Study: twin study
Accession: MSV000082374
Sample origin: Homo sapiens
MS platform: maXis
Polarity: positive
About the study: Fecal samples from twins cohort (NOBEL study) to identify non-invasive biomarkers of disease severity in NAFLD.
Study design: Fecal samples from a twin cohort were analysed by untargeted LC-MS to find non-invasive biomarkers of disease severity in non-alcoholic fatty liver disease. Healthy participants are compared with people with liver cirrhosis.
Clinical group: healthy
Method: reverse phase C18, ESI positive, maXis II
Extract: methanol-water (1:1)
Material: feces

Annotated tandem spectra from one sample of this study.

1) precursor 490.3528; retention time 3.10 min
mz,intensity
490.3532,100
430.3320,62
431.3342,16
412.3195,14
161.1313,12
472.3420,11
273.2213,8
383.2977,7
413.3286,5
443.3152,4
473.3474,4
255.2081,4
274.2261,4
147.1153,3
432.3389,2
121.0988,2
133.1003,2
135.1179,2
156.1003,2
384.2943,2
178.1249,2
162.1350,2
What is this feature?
Likely formula C29H47NO5 ([M+H]+, ion C29H48NO5+).
Assigned peaks: 490.3532: C29H48NO5+ precursor; 472.3420: C29H46NO4+ (loss of H2O); 443.3152: C28H43O4+ (loss of CH5NO); 430.3320: C27H44NO3+ (loss of C2H4O2); 412.3195: C27H42NO2+ (loss of C2H6O3); 273.2213: C19H29O+; 255.2081: C19H27+; 161.1313: C12H17+; 147.1153: C11H15+
Chance of each structure for C29H47NO5 [M+H]+: CC(=O)OC1CC(CO)CNC12OC1CC3C4CCC5CC(O)CCC5(C)C4CCC3(C)C1C2C (in silico) 0.15; CC(=O)OC1CCC2(C)C(CCC3C2CCC2(C)C3CC3OC4(NCC(CO)CC4O)C(C)C32)C1 (in silico) 0.03; something else 0.82

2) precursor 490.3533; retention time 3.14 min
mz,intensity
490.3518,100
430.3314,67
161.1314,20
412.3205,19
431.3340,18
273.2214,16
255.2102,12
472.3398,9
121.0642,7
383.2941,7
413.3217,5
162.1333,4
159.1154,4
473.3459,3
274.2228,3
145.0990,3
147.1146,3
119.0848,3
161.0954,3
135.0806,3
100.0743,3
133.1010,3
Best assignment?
Likely formula C29H47NO5 ([M+H]+, ion C29H48NO5+).
Assigned peaks: 490.3518: C29H48NO5+ precursor; 472.3398: C29H46NO4+ (loss of H2O); 430.3314: C27H44NO3+ (loss of C2H4O2); 412.3205: C27H42NO2+ (loss of C2H6O3); 383.2941: C26H39O2+; 273.2214: C19H29O+; 255.2102: C19H27+; 161.1314: C12H17+; 161.0954: C11H13O+; 159.1154: C12H15+; 135.0806: C9H11O+; 133.1010: C10H13+; 121.0642: C8H9O+; 119.0848: C9H11+; 100.0743: C5H10NO+
Chance of each structure for C29H47NO5 [M+H]+: CC(=O)OC1CC(CO)CNC12OC1CC3C4CCC5CC(O)CCC5(C)C4CCC3(C)C1C2C (in silico) 0.15; CC(=O)OC1CCC2(C)C(CCC3C2CCC2(C)C3CC3OC4(NCC(CO)CC4O)C(C)C32)C1 (in silico) 0.03; something else 0.82

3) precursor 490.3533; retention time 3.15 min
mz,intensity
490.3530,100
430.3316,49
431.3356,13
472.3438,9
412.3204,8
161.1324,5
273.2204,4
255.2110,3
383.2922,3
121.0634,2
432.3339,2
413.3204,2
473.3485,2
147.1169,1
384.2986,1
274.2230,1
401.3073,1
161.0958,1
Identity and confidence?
Likely formula C29H47NO5 ([M+H]+, ion C29H48NO5+). Class: Steroids and steroid derivatives.
Assigned peaks: 490.3530: C29H48NO5+ precursor; 430.3316: C27H44NO3+ (loss of C2H4O2); 412.3204: C27H42NO2+ (loss of C2H6O3); 383.2922: C26H39O2+; 273.2204: C19H29O+; 161.1324: C12H17+
Chance of each structure for C29H47NO5 [M+H]+: CC(=O)OC1CC(CO)CNC12OC1CC3C4CCC5CC(O)CCC5(C)C4CCC3(C)C1C2C (in silico) 0.15; CC(=O)OC1CCC2(C)C(CCC3C2CCC2(C)C3CC3OC4(NCC(CO)CC4O)C(C)C32)C1 (in silico) 0.03; something else 0.82

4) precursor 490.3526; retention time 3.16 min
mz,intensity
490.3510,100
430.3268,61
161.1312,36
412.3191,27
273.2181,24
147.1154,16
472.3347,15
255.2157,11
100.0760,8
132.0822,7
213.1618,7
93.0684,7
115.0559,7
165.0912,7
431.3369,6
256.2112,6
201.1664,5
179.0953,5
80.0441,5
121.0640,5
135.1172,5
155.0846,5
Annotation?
Likely formula C29H47NO5 ([M+H]+, ion C29H48NO5+).
Assigned peaks: 490.3510: C29H48NO5+ precursor; 431.3369: C27H45NO3+•; 430.3268: C27H44NO3+ (loss of C2H4O2); 412.3191: C27H42NO2+ (loss of C2H6O3); 273.2181: C19H29O+; 213.1618: C16H21+; 161.1312: C12H17+; 155.0846: C12H11+; 147.1154: C11H15+; 121.0640: C8H9O+; 100.0760: C5H10NO+; 93.0684: C7H9+
Chance of each structure for C29H47NO5 [M+H]+: CC(=O)OC1CCC2(C)C(CCC3C2CCC2(C)C3CC3OC4(NCC(CO)CC4O)C(C)C32)C1 (in silico) 0.10; CC(=O)OC1CC(CO)CNC12OC1CC3C4CCC5CC(O)CCC5(C)C4CCC3(C)C1C2C (in silico) 0.08; something else 0.82

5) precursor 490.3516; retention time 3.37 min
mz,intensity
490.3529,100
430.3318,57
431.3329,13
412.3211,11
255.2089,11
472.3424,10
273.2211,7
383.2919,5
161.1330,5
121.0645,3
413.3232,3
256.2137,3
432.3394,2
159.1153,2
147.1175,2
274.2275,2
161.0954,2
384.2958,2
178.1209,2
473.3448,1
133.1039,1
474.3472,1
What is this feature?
Likely formula C29H47NO5 ([M+H]+, ion C29H48NO5+).
Assigned peaks: 490.3529: C29H48NO5+ precursor; 472.3424: C29H46NO4+ (loss of H2O); 430.3318: C27H44NO3+ (loss of C2H4O2); 412.3211: C27H42NO2+ (loss of C2H6O3); 383.2919: C26H39O2+; 273.2211: C19H29O+; 255.2089: C19H27+; 121.0645: C8H9O+
Chance of each structure for C29H47NO5 [M+H]+: CC(=O)OC1CC(CO)CNC12OC1CC3C4CCC5CC(O)CCC5(C)C4CCC3(C)C1C2C (in silico) 0.15; CC(=O)OC1CCC2(C)C(CCC3C2CCC2(C)C3CC3OC4(NCC(CO)CC4O)C(C)C32)C1 (in silico) 0.03; something else 0.82

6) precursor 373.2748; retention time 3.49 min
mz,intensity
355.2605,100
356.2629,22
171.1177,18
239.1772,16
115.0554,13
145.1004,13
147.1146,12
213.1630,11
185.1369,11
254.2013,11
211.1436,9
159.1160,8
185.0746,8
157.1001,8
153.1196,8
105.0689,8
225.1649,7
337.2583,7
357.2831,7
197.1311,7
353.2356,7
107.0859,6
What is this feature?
The ion is C24H37O3+. Class: Steroids and steroid derivatives.
Assigned peaks: 355.2605: C24H35O2+ (loss of H2O); 254.2013: C19H26+•; 239.1772: C18H23+; 213.1630: C16H21+; 197.1311: C15H17+; 159.1160: C12H15+; 157.1001: C12H13+; 145.1004: C11H13+; 107.0859: C8H11+; 105.0689: C8H9+

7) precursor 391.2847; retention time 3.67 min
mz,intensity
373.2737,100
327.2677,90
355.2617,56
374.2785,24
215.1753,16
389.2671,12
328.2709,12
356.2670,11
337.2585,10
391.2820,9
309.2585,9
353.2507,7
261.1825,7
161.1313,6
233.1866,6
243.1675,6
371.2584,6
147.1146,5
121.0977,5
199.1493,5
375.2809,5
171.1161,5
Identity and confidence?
The ion is C24H39O4+. Class: Steroids and steroid derivatives.
Assigned peaks: 391.2820: C24H39O4+ precursor; 373.2737: C24H37O3+ (loss of H2O); 355.2617: C24H35O2+ (loss of 2 H2O); 327.2677: C23H35O+ (loss of CH2O2 + H2O); 261.1825: C17H25O2+; 171.1161: C13H15+; 161.1313: C12H17+

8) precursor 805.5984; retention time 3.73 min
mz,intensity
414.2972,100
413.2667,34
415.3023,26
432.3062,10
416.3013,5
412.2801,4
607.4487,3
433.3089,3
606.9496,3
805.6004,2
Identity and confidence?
No annotation.
